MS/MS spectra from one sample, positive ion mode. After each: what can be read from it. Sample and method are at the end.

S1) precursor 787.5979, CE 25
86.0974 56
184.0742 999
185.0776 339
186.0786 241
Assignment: Unknown. RT 9.8 min.

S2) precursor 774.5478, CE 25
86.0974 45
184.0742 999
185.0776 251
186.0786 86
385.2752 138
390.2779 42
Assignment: Ion formula C45H77NO7P+; adduct and structure open. Likely class: Glycerophospholipids. RT 9.8 min.
Peaks:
- m/z 86.0974 C5H12N+
- m/z 184.0742 C5H15NO4P+
- m/z 385.2752 C18H42O6P+

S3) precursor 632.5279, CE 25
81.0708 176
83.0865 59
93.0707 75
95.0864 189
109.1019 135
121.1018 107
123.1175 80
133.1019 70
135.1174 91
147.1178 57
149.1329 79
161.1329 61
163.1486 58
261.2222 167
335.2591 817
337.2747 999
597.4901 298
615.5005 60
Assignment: Head-group and chain ions give diacylglycerol: DG 18:2_18:3, C39H66O5, [M+NH4]+. RT 9.8 min.
Peaks:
- m/z 81.0708 C6H9+
- m/z 83.0865 C6H11+
- m/z 93.0707 C7H9+
- m/z 95.0864 C7H11+
- m/z 109.1019 C8H13+
- m/z 123.1175 C9H15+
- m/z 133.1019 C10H13+
- m/z 135.1174 C10H15+
- m/z 147.1178 C11H15+
- m/z 149.1329 C11H17+
- m/z 161.1329 C12H17+
- m/z 163.1486 C12H19+

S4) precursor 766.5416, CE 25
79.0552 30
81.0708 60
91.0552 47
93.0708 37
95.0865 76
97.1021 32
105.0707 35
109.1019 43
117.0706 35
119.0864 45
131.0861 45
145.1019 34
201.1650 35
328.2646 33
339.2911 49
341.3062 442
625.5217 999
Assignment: Lipid: PE 38:5 (C43H76NO8P, [M+H]+). RT 9.8 min.
Peaks:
- m/z 81.0708 C6H9+
- m/z 91.0552 C7H7+
- m/z 95.0865 C7H11+
- m/z 109.1019 C8H13+
- m/z 119.0864 C9H11+
- m/z 131.0861 C10H11+
- m/z 339.2911 C21H39O3+

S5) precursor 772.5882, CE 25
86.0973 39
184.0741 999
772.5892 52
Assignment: Likely formula C43H82NO8P ([M+H]+, ion C43H83NO8P+). RT 9.8 min.
Peaks:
- m/z 184.0741 C5H15NO4P+
- m/z 772.5892 C43H83NO8P+ (precursor)

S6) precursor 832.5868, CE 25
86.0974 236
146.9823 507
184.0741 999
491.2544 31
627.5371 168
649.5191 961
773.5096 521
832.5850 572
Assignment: Ion formula C46H84NNaO8P+; adduct and structure open. RT 9.8 min.
Peaks:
- m/z 86.0974 C5H12N+
- m/z 146.9823 C2H5NaO4P+
- m/z 627.5371 C39H72NaO4+
- m/z 832.5850 C46H84NNaO8P+ (precursor)

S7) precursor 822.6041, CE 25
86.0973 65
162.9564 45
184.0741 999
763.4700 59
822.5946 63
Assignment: Ion formula C47H85NO8P+; adduct and structure open. Likely class: Glycerophospholipids. RT 9.8 min.
Peaks:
- m/z 86.0973 C5H12N+
- m/z 184.0741 C5H15NO4P+

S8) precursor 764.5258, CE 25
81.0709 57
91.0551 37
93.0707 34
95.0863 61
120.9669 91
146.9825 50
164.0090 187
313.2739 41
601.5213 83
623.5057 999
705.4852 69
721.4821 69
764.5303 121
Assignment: Lipid PE 36:3 (C41H76NO8P, [M+Na]+); chains and positions are not fixed. This ion alone may not settle the call. RT 9.8 min.
Peaks:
- m/z 81.0709 C6H9+
- m/z 95.0863 C7H11+
- m/z 146.9825 C2H5NaO4P+
- m/z 164.0090 C2H8NNaO4P+
- m/z 601.5213 C37H70NaO4+ loss of C4H6NO4P
- m/z 623.5057 C39H68NaO4+ loss of C2H8NO4P
- m/z 721.4821 C39H71NaO8P+ loss of C2H5N
- m/z 764.5303 C41H76NNaO8P+ (precursor)

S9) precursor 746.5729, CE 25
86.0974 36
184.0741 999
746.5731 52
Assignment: Likely formula C41H80NO8P ([M+H]+, ion C41H81NO8P+). RT 9.8 min.
Peaks:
- m/z 184.0741 C5H15NO4P+
- m/z 746.5731 C41H81NO8P+ (precursor)

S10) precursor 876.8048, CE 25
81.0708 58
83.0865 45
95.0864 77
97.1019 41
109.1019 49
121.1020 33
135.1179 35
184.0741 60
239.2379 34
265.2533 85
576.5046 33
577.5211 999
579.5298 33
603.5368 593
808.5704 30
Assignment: triacylglycerol; TG 52:2; C55H102O6; [M+NH4]+. Only the total of carbons and double bonds is known. RT 9.8 min.
Peaks:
- m/z 81.0708 C6H9+
- m/z 83.0865 C6H11+
- m/z 95.0864 C7H11+
- m/z 97.1019 C7H13+
- m/z 109.1019 C8H13+

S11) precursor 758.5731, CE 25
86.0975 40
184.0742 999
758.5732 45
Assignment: Lipid PC 34:2 (C42H80NO8P, [M+H]+); chains and positions are not fixed. RT 9.8 min.
Peaks:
- m/z 86.0975 C5H12N+
- m/z 184.0742 C5H15NO4P+
- m/z 758.5732 C42H81NO8P+ (precursor)

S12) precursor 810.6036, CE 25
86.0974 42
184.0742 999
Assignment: Likely formula C46H84NO8P ([M+H]+, ion C46H85NO8P+). Likely class: Glycerophospholipids. RT 9.8 min.
Peaks:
- m/z 86.0974 C5H12N+
- m/z 184.0742 C5H15NO4P+

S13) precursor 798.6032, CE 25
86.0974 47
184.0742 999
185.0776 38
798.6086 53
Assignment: Ion formula C45H85NO8P+; adduct and structure open. RT 9.8 min.
Peaks:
- m/z 86.0974 C5H12N+
- m/z 184.0742 C5H15NO4P+
- m/z 798.6086 C45H85NO8P+ (precursor)

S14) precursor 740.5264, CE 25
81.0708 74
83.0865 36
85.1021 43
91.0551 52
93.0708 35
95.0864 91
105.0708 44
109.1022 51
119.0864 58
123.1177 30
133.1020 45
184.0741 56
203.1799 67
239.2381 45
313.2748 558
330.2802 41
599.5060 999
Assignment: Ion formula C41H75NO8P+; adduct and structure open. RT 9.8 min.
Peaks:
- m/z 81.0708 C6H9+
- m/z 85.1021 C6H13+
- m/z 91.0551 C7H7+
- m/z 95.0864 C7H11+
- m/z 105.0708 C8H9+
- m/z 109.1022 C8H13+
- m/z 119.0864 C9H11+
- m/z 133.1020 C10H13+
- m/z 184.0741 C5H15NO4P+
- m/z 239.2381 C16H31O+
- m/z 599.5060 C39H67O4+ loss of C2H8NO4P

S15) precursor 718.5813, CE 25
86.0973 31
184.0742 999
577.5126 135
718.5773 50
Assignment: Lipid: PC O-32:1 (C40H80NO7P, [M+H]+). RT 9.8 min.
Peaks:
- m/z 184.0742 C5H15NO4P+
- m/z 577.5126 C36H67NO4+•
- m/z 718.5773 C40H81NO7P+ (precursor)

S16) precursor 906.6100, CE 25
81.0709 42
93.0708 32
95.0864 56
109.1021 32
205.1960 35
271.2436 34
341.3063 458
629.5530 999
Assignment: [M+NH4]+ of PI 38:3, C47H85O13P (rule-based lipid annotation). Only the total of carbons and double bonds is known. RT 9.8 min.
Peaks:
- m/z 81.0709 C6H9+
- m/z 95.0864 C7H11+
- m/z 629.5530 C41H73O4+

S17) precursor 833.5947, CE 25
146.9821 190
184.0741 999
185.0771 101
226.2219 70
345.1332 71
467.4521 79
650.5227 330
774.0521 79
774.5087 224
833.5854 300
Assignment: Unknown. RT 9.9 min.

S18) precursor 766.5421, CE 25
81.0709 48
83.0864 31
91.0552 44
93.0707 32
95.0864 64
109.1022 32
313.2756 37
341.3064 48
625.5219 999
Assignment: [M+H]+ of PE 38:5, C43H76NO8P (rule-based lipid annotation). RT 9.9 min.
Peaks:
- m/z 81.0709 C6H9+
- m/z 91.0552 C7H7+
- m/z 95.0864 C7H11+
- m/z 341.3064 C21H41O3+

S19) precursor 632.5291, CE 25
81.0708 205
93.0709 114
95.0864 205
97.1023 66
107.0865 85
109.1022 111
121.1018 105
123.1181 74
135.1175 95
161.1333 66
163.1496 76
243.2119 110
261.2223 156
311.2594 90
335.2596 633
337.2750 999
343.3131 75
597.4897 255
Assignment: Fragments are those of a diacylglycerol. Mass fits DG 18:2_18:3, C39H66O5, as [M+NH4]+. Chain lengths come from the fragments; sn-positions and double-bond positions are open. RT 9.9 min.
Peaks:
- m/z 81.0708 C6H9+
- m/z 93.0709 C7H9+
- m/z 95.0864 C7H11+
- m/z 97.1023 C7H13+
- m/z 107.0865 C8H11+
- m/z 109.1022 C8H13+
- m/z 123.1181 C9H15+
- m/z 135.1175 C10H15+
- m/z 161.1333 C12H17+
- m/z 163.1496 C12H19+
- m/z 243.2119 C18H27+
- m/z 311.2594 C19H35O3+
- m/z 335.2596 C21H35O3+

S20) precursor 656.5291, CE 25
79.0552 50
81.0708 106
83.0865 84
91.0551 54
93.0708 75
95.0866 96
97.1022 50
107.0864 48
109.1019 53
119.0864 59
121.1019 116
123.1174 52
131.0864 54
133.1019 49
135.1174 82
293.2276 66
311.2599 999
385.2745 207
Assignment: Level 3: DG 16:1_22:6 | C41H66O5 | [M+NH4]+. RT 9.9 min.
Peaks:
- m/z 79.0552 C6H7+
- m/z 81.0708 C6H9+
- m/z 83.0865 C6H11+
- m/z 91.0551 C7H7+
- m/z 93.0708 C7H9+
- m/z 95.0866 C7H11+
- m/z 97.1022 C7H13+
- m/z 107.0864 C8H11+
- m/z 109.1019 C8H13+
- m/z 119.0864 C9H11+
- m/z 123.1174 C9H15+
- m/z 131.0864 C10H11+
- m/z 133.1019 C10H13+
- m/z 135.1174 C10H15+
- m/z 293.2276 C22H29+
- m/z 311.2599 C19H35O3+

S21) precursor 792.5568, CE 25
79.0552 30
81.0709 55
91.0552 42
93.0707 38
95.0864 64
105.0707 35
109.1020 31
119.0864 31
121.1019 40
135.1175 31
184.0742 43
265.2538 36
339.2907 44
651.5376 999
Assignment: Level 3: PE 40:6 | C45H78NO8P | [M+H]+. RT 9.9 min.
Peaks:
- m/z 81.0709 C6H9+
- m/z 91.0552 C7H7+
- m/z 95.0864 C7H11+

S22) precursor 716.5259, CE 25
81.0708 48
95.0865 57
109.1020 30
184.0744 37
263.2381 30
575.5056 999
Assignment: phosphatidylethanolamine; PE 34:2; C39H74NO8P; [M+H]+. Sum composition; the individual chains are not resolved. RT 9.9 min.
Peaks:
- m/z 81.0708 C6H9+
- m/z 95.0865 C7H11+

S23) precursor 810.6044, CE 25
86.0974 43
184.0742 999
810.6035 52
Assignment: Likely formula C46H84NO8P ([M+H]+, ion C46H85NO8P+). RT 9.9 min.
Peaks:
- m/z 86.0974 C5H12N+
- m/z 184.0742 C5H15NO4P+
- m/z 810.6035 C46H85NO8P+ (precursor)

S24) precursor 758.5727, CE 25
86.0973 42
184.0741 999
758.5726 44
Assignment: Lipid PC 34:2 (C42H80NO8P, [M+H]+); chains and positions are not fixed. RT 9.9 min.
Peaks:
- m/z 86.0973 C5H12N+
- m/z 184.0741 C5H15NO4P+
- m/z 758.5726 C42H81NO8P+ (precursor)

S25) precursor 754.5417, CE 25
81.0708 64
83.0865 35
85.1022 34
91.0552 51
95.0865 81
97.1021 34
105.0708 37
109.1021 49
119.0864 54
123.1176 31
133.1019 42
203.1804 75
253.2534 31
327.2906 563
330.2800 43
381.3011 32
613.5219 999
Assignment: phosphatidylethanolamine; PE 37:4; C42H76NO8P; [M+H]+. RT 9.9 min.
Peaks:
- m/z 81.0708 C6H9+
- m/z 91.0552 C7H7+
- m/z 95.0865 C7H11+
- m/z 109.1021 C8H13+
- m/z 119.0864 C9H11+
- m/z 133.1019 C10H13+
- m/z 203.1804 C15H23+
- m/z 613.5219 C40H69O4+ loss of C2H8NO4P

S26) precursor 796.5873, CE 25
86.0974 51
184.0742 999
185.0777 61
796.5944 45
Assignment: Ion formula C45H83NO8P+; adduct and structure open. RT 9.9 min.
Peaks:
- m/z 86.0974 C5H12N+
- m/z 184.0742 C5H15NO4P+
- m/z 796.5944 C45H83NO8P+ (precursor)

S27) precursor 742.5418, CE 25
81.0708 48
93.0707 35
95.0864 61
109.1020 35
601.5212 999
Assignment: phosphatidylethanolamine; PE 36:3; C41H76NO8P; [M+H]+. Sum composition; the individual chains are not resolved. RT 9.9 min.
Peaks:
- m/z 81.0708 C6H9+
- m/z 95.0864 C7H11+

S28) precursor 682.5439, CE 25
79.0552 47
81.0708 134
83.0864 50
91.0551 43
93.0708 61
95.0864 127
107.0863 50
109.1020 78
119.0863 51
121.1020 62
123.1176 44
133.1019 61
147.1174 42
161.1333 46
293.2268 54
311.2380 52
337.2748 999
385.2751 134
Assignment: [M+NH4]+ of DG 18:2_22:6, C43H68O5 (rule-based lipid annotation). RT 9.9 min.
Peaks:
- m/z 79.0552 C6H7+
- m/z 81.0708 C6H9+
- m/z 83.0864 C6H11+
- m/z 91.0551 C7H7+
- m/z 93.0708 C7H9+
- m/z 95.0864 C7H11+
- m/z 107.0863 C8H11+
- m/z 109.1020 C8H13+
- m/z 119.0863 C9H11+
- m/z 123.1176 C9H15+
- m/z 133.1019 C10H13+
- m/z 147.1174 C11H15+
- m/z 161.1333 C12H17+

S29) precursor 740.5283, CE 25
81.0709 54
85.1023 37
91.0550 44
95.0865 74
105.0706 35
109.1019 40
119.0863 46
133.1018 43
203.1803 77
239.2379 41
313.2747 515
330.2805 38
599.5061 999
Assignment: phosphatidylethanolamine; PE 36:4; C41H74NO8P; [M+H]+. RT 9.9 min.
Peaks:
- m/z 81.0709 C6H9+
- m/z 91.0550 C7H7+
- m/z 95.0865 C7H11+
- m/z 109.1019 C8H13+
- m/z 119.0863 C9H11+
- m/z 133.1018 C10H13+
- m/z 203.1803 C15H23+
- m/z 599.5061 C39H67O4+ loss of C2H8NO4P

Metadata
Acquired on: Thermo Q Exactive Plus Orbitrap
Run type: pooled QC
Method: positive mode, reversed phase C18
Sample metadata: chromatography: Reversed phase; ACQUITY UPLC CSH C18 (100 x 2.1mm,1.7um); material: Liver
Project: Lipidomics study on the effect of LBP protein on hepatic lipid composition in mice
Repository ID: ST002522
